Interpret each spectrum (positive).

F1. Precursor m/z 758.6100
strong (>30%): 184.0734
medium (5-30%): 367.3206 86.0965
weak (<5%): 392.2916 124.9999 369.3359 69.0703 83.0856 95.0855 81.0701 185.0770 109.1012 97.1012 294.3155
Composition C43H85NO7P+; not identified further. Eluted at 513 s.
Peaks:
- 86.0965 C5H12N+
- 124.9999 C2H6O4P+
- 184.0734 C5H15NO4P+
- 367.3206 C23H43O3+
- 392.2916 C20H43NO4P+

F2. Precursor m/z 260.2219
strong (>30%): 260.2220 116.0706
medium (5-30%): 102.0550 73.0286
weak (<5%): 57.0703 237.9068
Ion C14H30NO3+, likely [M+H]+ of C14H29NO3; structure open. Eluted at 266 s.
Peaks:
- 57.0703 C4H9+
- 73.0286 C3H5O2+
- 102.0550 C4H8NO2+
- 116.0706 C5H10NO2+
- 260.2220 C14H30NO3+ precursor

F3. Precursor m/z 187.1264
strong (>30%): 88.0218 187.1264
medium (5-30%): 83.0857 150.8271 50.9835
Ion C9H19N2S+, likely [M+H]+ of C9H18N2S; structure open. Eluted at 113 s.
Peaks:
- 83.0857 C6H11+
- 88.0218 C3H6NS+ (C6H13N lost)
- 187.1264 C9H19N2S+ precursor
Ranked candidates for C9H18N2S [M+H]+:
- N-ethyl-4-propan-2-yl-1,3-thiazinan-2-imine, CCN=C1NC(C(C)C)CCS1, p=0.06
- 3-butyl-2,3,6,7-tetrahydro-1,4-thiazepin-5-amine, CCCCC1CSCCC(N)=N1, p=0.04
- CSCC(N)=NC1CCCCC1 (in silico), p=0.03
- other, p=0.87

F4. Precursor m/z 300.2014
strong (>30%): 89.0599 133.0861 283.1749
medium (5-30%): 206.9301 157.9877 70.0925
C12H26O7, seen as [M+NH4]+; assigned to Hexaethylene glycol, OCCOCCOCCOCCOCCOCCO. Eluted at 123 s.
Peaks:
- 89.0599 C4H9O2+
- 133.0861 C6H13O3+
- 283.1749 C12H27O7+ (NH3 lost)
Ranked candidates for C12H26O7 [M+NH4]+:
- Hexaethylene glycol, OCCOCCOCCOCCOCCOCCO, p=0.92
- other, p=0.08

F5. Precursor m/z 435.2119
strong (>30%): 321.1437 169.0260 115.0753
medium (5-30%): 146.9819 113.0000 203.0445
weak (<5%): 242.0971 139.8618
Ion C18H37NaO8P+, likely [M+Na]+ of C18H37O8P; structure open. Eluted at 373 s.
Peaks:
- 115.0753 C6H11O2+
- 146.9819 C2H5NaO4P+
- 203.0445 C6H13NaO4P+
- 321.1437 C12H27NaO6P+
Ranked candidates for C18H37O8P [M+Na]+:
- bis(2-butoxyethyl) 2-(4-oxobutoxy)ethyl phosphate, CCCCOCCOP(=O)(OCCOCCCC)OCCOCCCC=O, p=0.11
- CCCCOCCOP(=O)(OCCOCCCC)OCCOC(=O)CCC (in silico), p=0.08
- CCCCOCCOP(=O)(OCCOCCCC)OCCOC(=O)C(C)C (in silico), p=0.03
- other, p=0.78

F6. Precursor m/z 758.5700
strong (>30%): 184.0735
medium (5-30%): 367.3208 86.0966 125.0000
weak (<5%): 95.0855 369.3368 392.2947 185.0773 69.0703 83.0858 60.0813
Fragments are those of a phosphatidylcholine. Mass fits PC 34:2, C42H80NO8P, as [M+H]+. Eluted at 497 s.
Peaks:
- 86.0966 C5H12N+
- 125.0000 C2H6O4P+
- 184.0735 C5H15NO4P+
- 367.3208 C23H43O3+

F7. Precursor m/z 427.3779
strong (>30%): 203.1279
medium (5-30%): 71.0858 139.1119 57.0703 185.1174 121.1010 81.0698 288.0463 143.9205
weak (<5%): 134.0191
Ion C26H51O4+, likely [M+H]+ of C26H50O4; structure open. Likely class: Fatty Acyls. Eluted at 579 s.
Peaks:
- 57.0703 C4H9+
- 71.0858 C5H11+
- 81.0698 C6H9+
- 121.1010 C9H13+
- 139.1119 C9H15O+
- 185.1174 C10H17O3+
- 203.1279 C10H19O4+
Ranked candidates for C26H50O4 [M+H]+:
- bis (2ethylhexyl) sebacate, CCCCC(CC)COC(=O)CCCCCCCCC(=O)OCC(CC)CCCC, p=0.30
- Dioctyl sebacate, CCCCCCCCOC(=O)CCCCCCCCC(=O)OCCCCCCCC, p=0.15
- bis(6-methylheptyl) decanedioate, CC(C)CCCCCOC(=O)CCCCCCCCC(=O)OCCCCCC(C)C, p=0.05
- bis(2,2,4-trimethylpentyl) decanedioate, CC(C)CC(C)(C)COC(=O)CCCCCCCCC(=O)OCC(C)(C)CC(C)C, p=0.03
- other, p=0.47

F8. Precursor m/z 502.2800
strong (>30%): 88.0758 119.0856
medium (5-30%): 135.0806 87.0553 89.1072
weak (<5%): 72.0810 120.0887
Formula C27H34F3N5O ([M+H]+), rings plus double bonds: 12. No structure assigned. Eluted at 333 s.
Peaks:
- 87.0553 C3H7N2O+
- 88.0758 C4H10NO+
- 89.1072 C4H13N2+
- 119.0856 C9H11+
- 135.0806 C9H11O+

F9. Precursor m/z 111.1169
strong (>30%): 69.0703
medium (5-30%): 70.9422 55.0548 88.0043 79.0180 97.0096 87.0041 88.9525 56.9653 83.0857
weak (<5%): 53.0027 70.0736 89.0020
Composition C8H15+; not identified further. Eluted at 142 s.
Peaks:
- 55.0548 C4H7+ (C4H8 lost)
- 69.0703 C5H9+ (C3H6 lost)
- 83.0857 C6H11+ (C2H4 lost)

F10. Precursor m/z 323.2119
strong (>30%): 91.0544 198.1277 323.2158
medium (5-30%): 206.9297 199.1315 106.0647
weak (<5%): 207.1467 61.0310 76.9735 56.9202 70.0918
Ion C21H27N2O+, likely [M+H]+ of C21H26N2O; structure open. Eluted at 382 s.
Peaks:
- 91.0544 C7H7+
- 106.0647 C7H8N+
- 198.1277 C14H16N+
- 323.2158 C21H27N2O+ precursor
Ranked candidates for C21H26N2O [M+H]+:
- 3-Cyclohexyl-1,1-dibenzylurea, O=C(NC1CCCCC1)N(Cc1ccccc1)Cc1ccccc1, p=0.34
- other, p=0.66

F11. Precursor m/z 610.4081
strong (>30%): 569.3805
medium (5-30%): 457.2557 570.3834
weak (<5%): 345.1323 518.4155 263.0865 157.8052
Composition C35H57NNaO6+; not identified further. This ion alone may not settle the call. Eluted at 609 s.
Peaks:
- 457.2557 C25H38NaO6+
- 569.3805 C33H54NaO6+ (C2H3N lost)

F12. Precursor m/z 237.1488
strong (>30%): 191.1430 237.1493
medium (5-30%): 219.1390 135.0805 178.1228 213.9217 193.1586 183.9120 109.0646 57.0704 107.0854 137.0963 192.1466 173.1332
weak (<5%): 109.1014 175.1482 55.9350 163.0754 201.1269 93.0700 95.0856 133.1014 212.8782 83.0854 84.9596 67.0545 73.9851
Composition C14H21O3+; not identified further. Eluted at 288 s.
Peaks:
- 57.0704 C4H9+
- 107.0854 C8H11+
- 109.0646 C7H9O+
- 109.1014 C8H13+
- 135.0805 C9H11O+
- 137.0963 C9H13O+
- 163.0754 C10H11O2+ (C4H10O lost)
- 173.1332 C13H17+ (CH2O2 + H2O lost)
- 175.1482 C13H19+ (CH2O3 lost)
- 191.1430 C13H19O+ (CH2O2 lost)
- 193.1586 C13H21O+ (CO2 lost)
- 201.1269 C14H17O+ (2 H2O lost)
- 219.1390 C14H19O2+ (H2O lost)
- 237.1493 C14H21O3+ precursor

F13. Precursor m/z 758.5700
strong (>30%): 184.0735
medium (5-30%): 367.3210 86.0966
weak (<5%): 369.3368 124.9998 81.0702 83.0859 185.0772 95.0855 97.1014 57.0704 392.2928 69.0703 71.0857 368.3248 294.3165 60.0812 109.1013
[M+H]+ of PC 34:2, C42H80NO8P (rule-based lipid annotation). Eluted at 543 s.
Peaks:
- 86.0966 C5H12N+
- 184.0735 C5H15NO4P+
- 367.3210 C23H43O3+
- 369.3368 C23H45O3+

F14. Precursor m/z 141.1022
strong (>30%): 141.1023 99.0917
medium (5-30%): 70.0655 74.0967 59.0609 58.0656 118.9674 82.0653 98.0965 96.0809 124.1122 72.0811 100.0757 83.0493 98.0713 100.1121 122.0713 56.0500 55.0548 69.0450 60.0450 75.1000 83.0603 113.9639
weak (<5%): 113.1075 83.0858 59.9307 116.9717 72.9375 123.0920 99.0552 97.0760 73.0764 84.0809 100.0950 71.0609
Composition C7H13N2O+; not identified further. Eluted at 707 s.
Peaks:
- 55.0548 C4H7+ (C3H6N2O lost)
- 56.0500 C3H6N+ (C4H7NO lost)
- 58.0656 C3H8N+ (C4H5NO lost)
- 59.0609 C2H7N2+ (C5H6O lost)
- 60.0450 C2H6NO+ (C5H7N lost)
- 69.0450 C3H5N2+ (C4H8O lost)
- 70.0655 C4H8N+ (C3H5NO lost)
- 72.0811 C4H10N+ (C3H3NO lost)
- 74.0967 C4H12N+ (C3HNO lost)
- 82.0653 C5H8N+ (C2H5NO lost)
- 83.0493 C5H7O+ (C2H6N2 lost)
- 83.0603 C4H7N2+ (C3H6O lost)
- 83.0858 C6H11+ (CH2N2O lost)
- 96.0809 C6H10N+ (CH3NO lost)
- 98.0965 C6H12N+ (HNCO lost)
- 99.0552 C4H7N2O+ (C3H6 lost)
- 99.0917 C5H11N2+ (C2H2O lost)
- 100.0757 C5H10NO+ (C2H3N lost)
- 113.1075 C6H13N2+ (CO lost)
- 123.0920 C7H11N2+ (H2O lost)
- 141.1023 C7H13N2O+ precursor

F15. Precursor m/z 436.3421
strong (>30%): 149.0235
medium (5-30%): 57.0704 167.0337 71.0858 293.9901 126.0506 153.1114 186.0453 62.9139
Ion C26H46NO4+, likely [M+NH4]+ of C26H42O4; structure open. Eluted at 542 s.
Peaks:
- 57.0704 C4H9+
- 71.0858 C5H11+
- 149.0235 C8H5O3+
- 167.0337 C8H7O4+

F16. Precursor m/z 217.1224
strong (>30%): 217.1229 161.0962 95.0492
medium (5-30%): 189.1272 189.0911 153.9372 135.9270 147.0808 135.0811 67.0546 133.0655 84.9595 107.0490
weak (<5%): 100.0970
Composition C14H17O2+; not identified further. Eluted at 326 s.
Peaks:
- 67.0546 C5H7+
- 95.0492 C6H7O+
- 107.0490 C7H7O+
- 133.0655 C9H9O+ (C5H8O lost)
- 135.0811 C9H11O+ (C5H6O lost)
- 147.0808 C10H11O+ (C4H6O lost)
- 161.0962 C11H13O+ (C3H4O lost)
- 189.0911 C12H13O2+ (C2H4 lost)
- 189.1272 C13H17O+ (CO lost)
- 217.1229 C14H17O2+ precursor

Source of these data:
MS platform: Q Exactive
Run type: blank
Study: ABX 3D Mouse Plates 22-28
Tags: 3DMouse
